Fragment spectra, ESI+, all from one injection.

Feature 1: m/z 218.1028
strong (>30%): 84.0445 [C4H6NO+] 130.0499 [C5H8NO3+ loss of C4H8O2] 148.0605 [C5H10NO4+ loss of C4H6O]
medium (5-30%): 71.0495 [C4H7O+] 102.0550 [C4H8NO2+] 131.0535 132.1021 [C6H14NO2+ loss of C3H2O3] 172.1334
weak (<5%): 60.0449 70.0654 72.0811 [C4H10N+] 86.0967 87.0442 112.1122 149.0640 154.9415 159.1129 172.0979 172.9531 194.9431 200.0920 218.1039 [C9H16NO5+ (precursor)]
Interpretation: Likely formula C9H15NO5 ([M+H]+, ion C9H16NO5+). It comes off at 0.7 min.
Structure candidates for C9H15NO5 [M+H]+, most likely first: 2-(butanoylamino)pentanedioic acid, CCCC(=O)NC(CCC(=O)O)C(=O)O (0.43) | not listed (0.57)

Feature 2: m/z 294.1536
strong (>30%): 70.0656 [C4H8N+] 84.0808 [C5H10N+] 86.0966 [C5H12N+] 132.1017 [C6H14NO2+] 230.1388 [C11H20NO4+ loss of CH2O2 + H2O] 244.1180 [C11H18NO5+ loss of CH6O2] 275.1504 276.1444 [C12H22NO6+ loss of H2O]
medium (5-30%): 72.0811 [C4H10N+] 81.0339 [C5H5O+] 84.0447 [C4H6NO+] 88.0396 [C3H6NO2+] 116.0704 [C5H10NO2+] 117.0547 [C5H9O3+] 128.1071 [C7H14NO+] 129.1025 145.0497 [C6H9O4+] 178.1238 [C11H16NO+] 198.1123 [C10H16NO3+ loss of C2H8O4] 251.1416 262.1300 [C11H20NO6+ loss of CH4O] 277.1477
Interpretation: Ion formula probably C12H24NO7+. It comes off at 0.7 min.

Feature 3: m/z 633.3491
strong (>30%): 72.0812 [C4H10N+] 126.0548 [C6H8NO2+] 133.0609 [C4H9N2O3+] 171.1493 [C9H19N2O+] 199.1442 [C10H19N2O2+] 232.1292 [C9H18N3O4+]
medium (5-30%): 84.0445 [C4H6NO+] 92.1093 155.1609 168.0658 [C8H10NO3+] 186.0750 [C6H10N4O3+•] 204.0867 [C8H14NO5+] 215.1027 [C9H15N2O4+] 430.2706 [C24H36N3O4+] 530.2314
Interpretation: Likely formula C27H48N6O11 ([M+H]+, ion C27H49N6O11+). Likely class: Saccharolipids. It comes off at 0.8 min.
Structure candidates for C27H48N6O11 [M+H]+, most likely first: CC(=O)NC1C(NC(=O)CC(NC(=O)C(NC(=O)C(NC(=O)C(N)C(C)C)C(C)C)C(C)C)C(=O)O)OC(CO)C(O)C1O (in silico) (0.19) | not listed (0.81)

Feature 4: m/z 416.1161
strong (>30%): 72.0812 [C4H10N+] 86.0968 [C5H12N+] 89.0599 [C4H9O2+] 133.0861 [C6H13O3+] 398.1107
medium (5-30%): 70.0656 [C4H8N+] 73.0288 [C3H5O2+] 84.0445 [C4H6NO+] 84.0811 [C5H10N+] 116.0706 [C5H10NO2+] 129.1025 177.1123 [C8H17O4+] 185.1656 187.1072 189.1235 201.1234 215.1403 217.1186 295.0768 338.0854 [C13H17NNaO8+ loss of C2H6O3] 371.2264 416.1169 [C15H23NNaO11+ (precursor)]
Interpretation: Likely formula C15H23NO11 ([M+Na]+, ion C15H23NNaO11+). This ion alone may not settle the call. It comes off at 0.9 min.

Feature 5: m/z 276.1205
strong (>30%): 86.0966 [C5H12N+] 113.0211 [C3H6NaO3+] 144.0789 [C8H11NNa+] 186.0894 [C10H13NNaO+ loss of C3H6O3] 276.1200 [C13H19NNaO4+ (precursor)]
medium (5-30%): 61.0110 70.0655 [C4H8N+] 72.0812 [C4H10N+] 84.0447 [C4H6NO+] 84.0809 [C5H10N+] 95.0104 [C3H4NaO2+] 100.0755 [C5H10NO+] 116.0710 [C5H10NO2+] 118.0862 [C5H12NO2+] 120.0810 [C8H10N+] 129.1025 130.1058 187.0929 216.0995 [C11H15NNaO2+ loss of C2H4O2] 235.1697 240.1005 257.0951
Interpretation: Likely formula C13H19NO4 ([M+Na]+, ion C13H19NNaO4+). It comes off at 0.9 min.

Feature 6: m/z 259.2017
strong (>30%): 84.0810 [C5H10N+] 86.0967 [C5H12N+] 130.0866 [C6H12NO2+] 259.2020 [C13H27N2O3+ (precursor)]
medium (5-30%): 101.0712 [C4H9N2O+] 105.0701 [C8H9+] 129.0661 [C5H9N2O2+] 131.0896 132.1021 [C6H14NO2+] 196.1699 [C12H22NO+ loss of CH5NO2] 242.1507
weak (<5%): 70.0656 [C4H8N+] 72.0813 83.0604 84.0447 85.0844 116.0711 189.1242 197.1734 200.1280 236.9494 242.1751
Interpretation: Likely formula C13H26N2O3 ([M+H]+, ion C13H27N2O3+). Likely class: Carboxylic acids and derivatives. It comes off at 0.9 min.

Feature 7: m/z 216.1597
strong (>30%): 72.0812 [C4H10N+] 84.9598 86.0966 [C5H12N+] 88.0397 [C3H6NO2+] 111.0443 [C6H7O2+] 144.0806 155.0702 157.0259 170.1546 [C10H20NO+ loss of CH2O2] 173.0812 216.1592 [C11H22NO3+ (precursor)]
medium (5-30%): 55.0547 [C4H7+] 58.0657 [C3H8N+] 70.0656 [C4H8N+] 84.0811 [C5H10N+] 129.0546 [C6H9O3+ loss of C5H13N] 130.0864 [C6H12NO2+ loss of C5H10O] 142.0502 144.1022 [C7H14NO2+ loss of C4H8O] 158.1181 [C8H16NO2+ loss of C3H6O] 171.0929 176.9392
Interpretation: Ion formula C11H22NO3+; adduct and structure open. It comes off at 1.0 min.

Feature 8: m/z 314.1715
strong (>30%): 149.0601 [C9H9O2+] 168.0771 [C7H10N3O2+] 268.1656 [C13H22N3O3+ loss of CH2O2] 314.1708 [C14H24N3O5+ (precursor)]
medium (5-30%): 70.0656 [C4H8N+] 72.0812 [C4H10N+] 84.0810 [C5H10N+] 105.0337 [C7H5O+] 116.0708 [C5H10NO2+] 171.1499 [C9H19N2O+] 214.0825 [C8H12N3O4+]
weak (<5%): 86.0967 129.1028 150.0661 153.0663 169.0806 170.0929 [C7H12N3O2+] 171.0768 199.1448 206.1656 268.0968 269.1696
Interpretation: Ion formula probably C14H24N3O5+. This ion alone may not settle the call. It comes off at 1.0 min.

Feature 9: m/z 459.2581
strong (>30%): 86.0966 [C5H12N+]
medium (5-30%): 70.0655 [C4H8N+] 72.0811 [C4H10N+] 84.0447 [C4H6NO+] 89.0599 [C4H9O2+] 101.0710 [C4H9N2O+] 118.0862 [C5H12NO2+] 200.1031 [C8H14N3O3+] 201.0874 [C8H13N2O4+] 218.1149 242.1494 [C11H20N3O3+] 343.1883
weak (<5%): 84.0811 102.0555 116.0707 133.0617 [C4H9N2O3+] 140.0681 154.8593 159.8098 175.0341 201.1053 364.7619
Interpretation: Likely formula C19H34N6O7 ([M+H]+, ion C19H35N6O7+). It comes off at 1.1 min.
Structure candidates for C19H34N6O7 [M+H]+, most likely first: CCC(C)C(N)C(=O)NC(CCC(N)=O)C(=O)NC(CCC(N)=O)C(=O)NC(C)C(=O)O (in silico) (0.09) | CC(C)CC(N)C(=O)NC(CCC(N)=O)C(=O)NC(CCC(N)=O)C(=O)NC(C)C(=O)O (in silico) (0.04) | not listed (0.87)

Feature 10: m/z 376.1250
strong (>30%): 86.0966 [C5H12N+] 151.0394 [C8H7O3+] 178.0507 [C9H8NO3+] 179.0340 [C9H7O4+]
medium (5-30%): 60.0448 [C2H6NO+] 70.0656 [C4H8N+] 72.0812 [C4H10N+] 84.0809 [C5H10N+] 87.0999 116.0705 [C5H10NO2+] 127.0867 132.1020 [C6H14NO2+] 138.0553 [C7H8NO2+] 150.0556 [C8H8NO2+] 159.0921 170.0605 [C11H8NO+] 182.0442 [C8H8NO4+] 196.0611 [C9H10NO4+] 200.1844 238.0708 [C11H12NO5+] 358.1135 [C15H20NO9+ loss of H2O]
weak (<5%): 199.0860
Interpretation: Likely formula C15H21NO10 ([M+H]+, ion C15H22NO10+). It comes off at 1.2 min.

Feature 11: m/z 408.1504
strong (>30%): 151.0392 [C8H7O3+] 178.0501 [C9H8NO3+] 179.0341 [C9H7O4+]
medium (5-30%): 60.0449 [C2H6NO+] 134.0602 [C8H8NO+] 150.0552 [C8H8NO2+] 180.0373 182.0450 [C8H8NO4+] 196.0604 [C9H10NO4+] 220.0610 [C11H10NO4+] 238.0712 298.0928 [C13H16NO7+] 316.1031 [C13H18NO8+ loss of C3H8O3] 340.1027 [C15H18NO8+ loss of CH8O3] 358.1137 [C15H20NO9+ loss of CH6O2]
weak (<5%): 72.0812 [C4H10N+] 122.0601 [C7H8NO+] 152.0708 [C8H10NO2+] 160.0400 [C9H6NO2+] 161.0232 [C9H5O3+] 192.0656 [C10H10NO3+] 280.0833 [C13H14NO6+]
Interpretation: Ion formula C16H26NO11+; adduct and structure open. It comes off at 1.3 min.

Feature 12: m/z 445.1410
strong (>30%): 347.1640 [C15H27N2O5S+ loss of H3PO4]
medium (5-30%): 88.0217 [C3H6NS+] 99.0554 [C4H7N2O+] 132.0478 [C5H10NOS+] 142.0864 [C7H12NO2+] 159.0588 [C6H11N2OS+] 175.0537 177.0694 184.0970 [C9H14NO3+] 261.1266 348.1673
weak (<5%): 72.0448 86.0966 114.0374 124.0756 149.0744 166.0865 183.0419 [C5H12O5P+] 243.1161 262.1297 359.1035 445.1418 [C15H30N2O9PS+ (precursor)]
Interpretation: Likely formula C15H29N2O9PS ([M+H]+, ion C15H30N2O9PS+). It comes off at 1.5 min.

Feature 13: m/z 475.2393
strong (>30%): 72.0811 [C4H10N+] 86.0966 [C5H12N+]
medium (5-30%): 70.0655 [C4H8N+] 84.0444 [C4H6NO+] 84.0811 [C5H10N+] 102.0550 [C4H8NO2+] 116.0707 [C5H10NO2+] 129.1021 [C6H13N2O+] 130.0501 [C5H8NO3+] 134.0443 [C4H8NO4+] 138.0550 [C7H8NO2+] 199.1806 [C11H23N2O+] 201.1233 [C9H17N2O3+] 215.1392 [C10H19N2O3+] 231.0975 [C9H15N2O5+] 233.1133 [C9H17N2O5+] 243.1349 [C11H19N2O4+] 267.1680
weak (<5%): 74.0603 [C3H8NO+] 148.0605 [C5H10NO4+] 183.1123 [C9H15N2O2+] 230.0421
Interpretation: Likely formula C20H34N4O9 ([M+H]+, ion C20H35N4O9+). Likely class: Polypeptides. It comes off at 1.6 min.

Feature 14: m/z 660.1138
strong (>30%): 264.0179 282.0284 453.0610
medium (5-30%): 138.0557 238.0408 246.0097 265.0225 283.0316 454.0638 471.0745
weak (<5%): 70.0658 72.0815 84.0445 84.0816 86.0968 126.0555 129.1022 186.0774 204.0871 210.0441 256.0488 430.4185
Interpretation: Unknown. It comes off at 1.7 min.

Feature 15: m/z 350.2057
strong (>30%): 138.0526 [C5H9NNaO2+] 253.1522 [C11H22N2NaO3+ loss of C5H7NO] 350.2055 [C16H29N3NaO4+ (precursor)]
medium (5-30%): 86.0966 [C5H12N+] 254.1554
weak (<5%): 70.0654 [C4H8N+] 72.0811 [C4H10N+] 84.0445 84.0810 [C5H10N+] 110.0712 116.0707 [C5H10NO2+] 120.0808 129.1023 [C6H13N2O+] 130.0857 139.0565 140.0686 [C5H11NNaO2+] 150.0528 [C6H9NNaO2+] 154.0843 [C6H13NNaO2+] 237.1212
Interpretation: Likely formula C16H29N3O4 ([M+Na]+, ion C16H29N3NaO4+). It comes off at 1.7 min.
Structure candidates for C16H29N3O4 [M+Na]+, most likely first: Val-Leu-Pro, CC(C)CC(NC(=O)C(N)C(C)C)C(=O)N1CCCC1C(=O)O (0.22) | Val-Ile-Pro, CCC(C)C(NC(=O)C(N)C(C)C)C(=O)N1CCCC1C(=O)O (0.14) | not listed (0.64)

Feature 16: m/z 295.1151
strong (>30%): 134.0812 [C5H12NO3+] 136.0619 [C5H6N5+] 162.0412 [C6H4N5O+]
medium (5-30%): 86.0966 [C5H12N+] 116.0707 [C5H10NO2+] 295.1187 [C11H15N6O4+ (precursor)]
weak (<5%): 56.0501 69.0703 70.0655 72.0812 74.0603 [C3H8NO+] 84.0809 [C5H10N+] 87.0999 102.0551 120.0447 120.0809 129.1024 132.0478 135.0844 137.0665 163.0456 176.0571
Interpretation: Likely formula C11H14N6O4 ([M+H]+, ion C11H15N6O4+). It comes off at 1.8 min.
Structure candidates for C11H14N6O4 [M+H]+, most likely first: COC(=O)C(NC(=O)Nc1ncnc2nc[nH]c12)C(C)O (in silico) (0.21) | not listed (0.79)

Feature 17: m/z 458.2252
strong (>30%): 86.0966 [C5H12N+] 230.0777 [C8H12N3O5+]
medium (5-30%): 70.0656 [C4H8N+] 72.0811 [C4H10N+] 84.0810 [C5H10N+] 87.0555 [C3H7N2O+] 88.0395 [C3H6NO2+] 116.0707 [C5H10NO2+] 129.1022 [C6H13N2O+] 136.0762 [C8H10NO+] 143.0455 [C5H7N2O3+] 148.0604 [C5H10NO4+] 184.0722 [C7H10N3O3+] 185.0560 [C7H9N2O4+] 185.1653 [C10H21N2O+] 202.0824 [C7H12N3O4+] 213.1601 [C11H21N2O2+] 229.1542 [C11H21N2O3+] 247.1294 [C10H19N2O5+] 326.1344 [C14H20N3O6+] 343.1618 [C14H23N4O6+] 344.1656
Interpretation: Likely formula C19H31N5O8 ([M+H]+, ion C19H32N5O8+). It comes off at 1.8 min.

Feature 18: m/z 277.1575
strong (>30%): 70.0655 [C4H8N+] 118.0686 [C5H12NS+] 120.0809 [C8H10N+] 231.1131
medium (5-30%): 72.0812 [C4H10N+] 84.0446 [C4H6NO+] 84.0809 [C5H10N+] 86.0967 [C5H12N+] 121.0843 186.0912 232.1163 259.1077 260.1129 277.1575 [C12H25N2O3S+ (precursor)]
weak (<5%): 61.0112 116.0706 119.0719 129.1021 187.0950 203.1193 216.1600 [C11H22NO3+ loss of CH3NS] 235.1697
Interpretation: Likely formula C12H24N2O3S ([M+H]+, ion C12H25N2O3S+). It comes off at 1.9 min.
Structure candidates for C12H24N2O3S [M+H]+, most likely first: CCC(C)C(NC(=O)C(CCSC)NC)C(=O)O (in silico) (0.15) | CNC(CCSC)C(=O)NC(CC(C)C)C(=O)O (in silico) (0.04) | not listed (0.81)

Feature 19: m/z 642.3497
strong (>30%): 70.0656 [C4H8N+] 86.0967 [C5H12N+] 244.1292 [C10H18N3O4+]
medium (5-30%): 72.0811 [C4H10N+] 84.0447 [C4H6NO+] 84.0809 [C5H10N+] 101.0714 [C4H9N2O+] 116.0709 [C5H10NO2+] 127.0865 [C6H11N2O+] 129.1023 [C6H13N2O+] 130.0496 [C5H8NO3+] 147.0762 [C5H11N2O3+] 155.0821 [C7H11N2O2+] 199.1811 [C11H23N2O+] 224.1034 [C10H14N3O3+] 252.0987 301.1510 317.1460 416.1750 [C11H26N7O10+]
weak (<5%): 120.0808 [C8H10N+] 126.0552 [C6H8NO2+] 226.1198
Interpretation: Likely formula C28H47N7O10 ([M+H]+, ion C28H48N7O10+). It comes off at 1.9 min.

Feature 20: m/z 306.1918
strong (>30%): 228.1598 [C12H22NO3+ loss of C2H6O3] 246.1701 [C12H24NO4+ loss of C2H4O2] 306.1909 [C14H28NO6+ (precursor)]
medium (5-30%): 62.0605 [C2H8NO+] 70.0656 [C4H8N+] 72.0811 [C4H10N+] 84.0810 [C5H10N+] 86.0967 [C5H12N+] 97.0648 [C6H9O+] 114.0551 [C5H8NO2+] 116.0708 [C5H10NO2+] 120.0807 [C8H10N+] 132.0656 [C5H10NO3+] 144.0657 [C6H10NO3+] 210.1490 [C12H20NO2+ loss of C2H8O4] 229.1633 234.1244 [C14H18O3+•] 235.1340 [C14H19O3+ loss of H9NO3] 247.1729 252.1597 [C14H22NO3+ loss of 3 H2O] 270.1702 [C14H24NO4+ loss of 2 H2O] 288.1795 [C14H26NO5+ loss of H2O]
Interpretation: Likely formula C14H27NO6 ([M+H]+, ion C14H28NO6+). It comes off at 1.9 min.

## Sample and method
Source: Mus musculus
MS platform: Q Exactive
Study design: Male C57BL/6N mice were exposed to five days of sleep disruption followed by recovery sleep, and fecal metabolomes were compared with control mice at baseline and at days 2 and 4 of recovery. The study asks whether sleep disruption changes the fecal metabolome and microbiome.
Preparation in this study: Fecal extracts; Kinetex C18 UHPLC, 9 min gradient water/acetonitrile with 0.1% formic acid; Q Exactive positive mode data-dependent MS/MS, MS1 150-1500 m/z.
Method: C18 UHPLC, Q Exactive, positive mode
Material: feces
Strain: C57BL/6N
Study: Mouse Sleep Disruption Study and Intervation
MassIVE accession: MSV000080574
